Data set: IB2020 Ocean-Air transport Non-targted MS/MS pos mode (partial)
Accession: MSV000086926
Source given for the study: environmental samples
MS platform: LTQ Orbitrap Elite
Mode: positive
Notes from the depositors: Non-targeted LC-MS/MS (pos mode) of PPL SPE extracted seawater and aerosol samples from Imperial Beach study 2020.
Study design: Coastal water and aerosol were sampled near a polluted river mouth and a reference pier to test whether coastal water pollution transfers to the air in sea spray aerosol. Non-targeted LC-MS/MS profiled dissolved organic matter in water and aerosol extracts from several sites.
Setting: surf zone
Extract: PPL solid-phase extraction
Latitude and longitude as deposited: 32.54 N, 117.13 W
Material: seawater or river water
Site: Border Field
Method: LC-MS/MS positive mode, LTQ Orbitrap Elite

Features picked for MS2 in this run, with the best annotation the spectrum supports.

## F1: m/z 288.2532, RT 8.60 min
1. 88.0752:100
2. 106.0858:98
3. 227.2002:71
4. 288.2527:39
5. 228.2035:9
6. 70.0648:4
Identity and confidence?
Peaks explained: 227.2002 C14H27O2+, 106.0858 C4H12NO2+, 88.0752 C4H10NO+. Lauryl diethanolamide, C16H33NO3, [M+H]+, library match (level 2). SMILES CCCCCCCCCCCC(=O)N(CCO)CCO Branching and double-bond position are not determined by this spectrum. Class: Lipids and lipid-like molecules / Fatty Acyls.

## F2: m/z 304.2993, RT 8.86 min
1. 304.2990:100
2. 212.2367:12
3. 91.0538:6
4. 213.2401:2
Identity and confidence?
[M]+ of C21H38N: Benzododecinium, CCCCCCCCCCCC[N+](C)(C)Cc1ccccc1, or an isomer much like it. Class: Benzene and substituted derivatives.
Ranked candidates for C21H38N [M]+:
Benzododecinium, CCCCCCCCCCCC[N+](C)(C)Cc1ccccc1 0.97
other 0.03

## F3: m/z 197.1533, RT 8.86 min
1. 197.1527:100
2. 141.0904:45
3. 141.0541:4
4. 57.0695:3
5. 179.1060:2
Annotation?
Ion C12H21O2+, likely [M+H]+ of C12H20O2; structure open.

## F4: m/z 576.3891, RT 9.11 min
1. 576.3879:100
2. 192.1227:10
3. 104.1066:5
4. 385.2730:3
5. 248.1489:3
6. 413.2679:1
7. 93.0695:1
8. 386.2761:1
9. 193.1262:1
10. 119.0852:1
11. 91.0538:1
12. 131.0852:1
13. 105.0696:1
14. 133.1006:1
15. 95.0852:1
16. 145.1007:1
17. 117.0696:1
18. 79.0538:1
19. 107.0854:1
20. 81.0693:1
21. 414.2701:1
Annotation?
Fragment formulas: 385.2730 C25H37O3+, 192.1227 C8H18NO4+, 104.1066 C5H14NO+. Ion formula C33H54NO7+; adduct and structure open.

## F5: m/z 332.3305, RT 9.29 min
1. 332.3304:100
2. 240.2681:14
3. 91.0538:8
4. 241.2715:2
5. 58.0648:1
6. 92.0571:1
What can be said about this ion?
[M]+ of C23H42N: Benzyl-dimethyl-tetradecylammonium, CCCCCCCCCCCCCC[N+](C)(C)Cc1ccccc1, or an isomer much like it. Class: Benzene and substituted derivatives.
Ranked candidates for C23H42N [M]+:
Benzyl-dimethyl-tetradecylammonium, CCCCCCCCCCCCCC[N+](C)(C)Cc1ccccc1 0.96
other 0.04

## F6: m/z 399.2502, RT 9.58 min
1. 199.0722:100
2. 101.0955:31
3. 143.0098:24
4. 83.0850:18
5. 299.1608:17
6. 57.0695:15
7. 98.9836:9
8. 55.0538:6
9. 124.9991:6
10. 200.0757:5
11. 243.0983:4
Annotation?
Assigned ions: 199.0722 C6H16O5P+, 143.0098 C2H8O5P+, 101.0955 C6H13O+. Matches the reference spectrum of Tri(butoxyethyl)phosphate. Formula C18H39O7P, ion [M+H]+, structure CCCCOCCOP(=O)(OCCOCCCC)OCCOCCCC. A positional isomer or stereoisomer could give the same spectrum. Belongs to Organic acids and derivatives > Organic phosphoric acids and derivatives.

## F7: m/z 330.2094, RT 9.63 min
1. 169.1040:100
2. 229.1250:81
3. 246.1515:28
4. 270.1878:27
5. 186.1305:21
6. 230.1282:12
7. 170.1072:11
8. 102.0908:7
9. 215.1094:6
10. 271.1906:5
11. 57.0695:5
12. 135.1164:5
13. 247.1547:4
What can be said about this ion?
Ion C17H32NO3S+, likely [M+H]+ of C17H31NO3S; structure open. Class: Carboxylic acids and derivatives.

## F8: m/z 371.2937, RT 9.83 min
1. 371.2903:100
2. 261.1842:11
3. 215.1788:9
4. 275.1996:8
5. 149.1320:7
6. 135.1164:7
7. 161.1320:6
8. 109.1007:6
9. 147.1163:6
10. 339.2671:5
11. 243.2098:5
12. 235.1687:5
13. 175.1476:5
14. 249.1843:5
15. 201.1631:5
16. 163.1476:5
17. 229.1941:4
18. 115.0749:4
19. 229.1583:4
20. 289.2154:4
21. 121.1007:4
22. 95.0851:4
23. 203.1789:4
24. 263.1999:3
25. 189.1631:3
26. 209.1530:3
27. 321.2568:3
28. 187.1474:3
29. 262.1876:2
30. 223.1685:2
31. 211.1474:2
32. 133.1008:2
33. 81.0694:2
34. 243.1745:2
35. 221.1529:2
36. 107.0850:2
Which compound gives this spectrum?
Not annotated.

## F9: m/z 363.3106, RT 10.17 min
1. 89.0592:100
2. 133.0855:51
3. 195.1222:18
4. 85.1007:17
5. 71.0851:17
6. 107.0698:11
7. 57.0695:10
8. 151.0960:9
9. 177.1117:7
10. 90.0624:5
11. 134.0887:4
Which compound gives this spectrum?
Tentative: 3,6,9,12-Tetraoxatetracosan-1-ol (C20H42O5, [M+H]+), CCCCCCCCCCCCOCCOCCOCCOCCO, or a close isomer. The spectrum does not place double bonds or branches.

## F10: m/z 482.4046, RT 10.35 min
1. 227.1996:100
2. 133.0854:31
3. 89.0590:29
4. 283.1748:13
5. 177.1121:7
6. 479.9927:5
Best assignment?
Fragments: 283.1748 C12H27O7+, 227.1996 C14H27O2+. Ion C25H56NO7+, likely [M+NH4]+ of C25H52O7; structure open.
Ranked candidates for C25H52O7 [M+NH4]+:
CCCCCCCCCCCCCOCCOCCOCCOCCOCCOCCO 0.46
CC(C)CCCCCCCCCCOCCOCCOCCOCCOCCOCCO 0.04
other 0.50

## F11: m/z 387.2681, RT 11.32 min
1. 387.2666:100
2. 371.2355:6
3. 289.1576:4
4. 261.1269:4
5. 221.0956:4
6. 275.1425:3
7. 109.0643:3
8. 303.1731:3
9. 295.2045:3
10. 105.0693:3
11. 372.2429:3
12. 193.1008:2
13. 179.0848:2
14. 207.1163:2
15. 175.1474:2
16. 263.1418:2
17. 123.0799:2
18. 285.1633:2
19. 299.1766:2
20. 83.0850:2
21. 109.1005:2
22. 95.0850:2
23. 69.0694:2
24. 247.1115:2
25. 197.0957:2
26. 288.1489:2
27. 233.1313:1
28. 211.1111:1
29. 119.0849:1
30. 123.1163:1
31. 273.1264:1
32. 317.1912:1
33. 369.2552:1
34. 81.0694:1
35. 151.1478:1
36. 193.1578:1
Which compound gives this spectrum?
Formula only (level 4): ion C28H35O+; adduct uncertain.

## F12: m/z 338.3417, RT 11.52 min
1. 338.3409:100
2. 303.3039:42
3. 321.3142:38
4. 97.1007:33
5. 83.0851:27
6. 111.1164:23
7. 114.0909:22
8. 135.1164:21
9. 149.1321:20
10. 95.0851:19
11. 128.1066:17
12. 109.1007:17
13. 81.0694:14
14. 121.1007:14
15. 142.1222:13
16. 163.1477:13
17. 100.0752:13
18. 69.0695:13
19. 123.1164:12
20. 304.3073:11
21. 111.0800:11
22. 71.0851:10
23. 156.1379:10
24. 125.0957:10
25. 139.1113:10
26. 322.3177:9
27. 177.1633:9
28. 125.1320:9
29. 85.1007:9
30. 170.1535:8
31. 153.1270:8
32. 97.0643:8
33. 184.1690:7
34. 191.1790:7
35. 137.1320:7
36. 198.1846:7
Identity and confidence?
[M+H]+ of FA 22:1 amide, C22H43NO; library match, given at the level the spectrum supports. Belongs to fatty acid amide.

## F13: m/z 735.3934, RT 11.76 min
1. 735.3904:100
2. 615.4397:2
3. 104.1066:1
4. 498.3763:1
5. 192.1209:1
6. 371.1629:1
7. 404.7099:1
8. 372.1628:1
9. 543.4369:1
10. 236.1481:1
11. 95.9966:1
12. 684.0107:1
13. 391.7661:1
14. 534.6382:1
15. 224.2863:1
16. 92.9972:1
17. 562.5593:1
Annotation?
No annotation.

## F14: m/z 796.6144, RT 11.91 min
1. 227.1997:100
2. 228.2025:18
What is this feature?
No annotation.

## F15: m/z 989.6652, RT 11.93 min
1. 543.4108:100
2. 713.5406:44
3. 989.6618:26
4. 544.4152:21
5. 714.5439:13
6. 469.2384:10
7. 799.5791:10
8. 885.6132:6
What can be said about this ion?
No confident match or formula.

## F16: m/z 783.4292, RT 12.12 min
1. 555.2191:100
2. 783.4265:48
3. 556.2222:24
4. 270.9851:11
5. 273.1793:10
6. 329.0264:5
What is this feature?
No annotation.

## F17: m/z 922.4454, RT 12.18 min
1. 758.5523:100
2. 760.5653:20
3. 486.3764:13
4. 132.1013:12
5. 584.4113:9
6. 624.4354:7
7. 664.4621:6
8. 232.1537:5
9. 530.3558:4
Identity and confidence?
Not annotated.

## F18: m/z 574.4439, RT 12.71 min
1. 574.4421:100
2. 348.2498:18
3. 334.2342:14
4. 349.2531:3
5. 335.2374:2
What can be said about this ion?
Ion C33H61NNaO5+, likely [M+Na]+ of C33H61NO5; structure open. Class: Carboxylic acids and derivatives.
Ranked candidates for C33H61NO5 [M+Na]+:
CC(C)CCCCCCCC=CCCC(=O)OC(CCCCCCCCCCC(C)C)CC(=O)NCC(=O)O 0.24
2-[8-[(Z)-pentadec-9-enoyl]oxyhexadecanoylamino]acetic acid, CCCCCC=CCCCCCCCC(=O)OC(CCCCCCCC)CCCCCCC(=O)NCC(=O)O 0.13
other 0.63
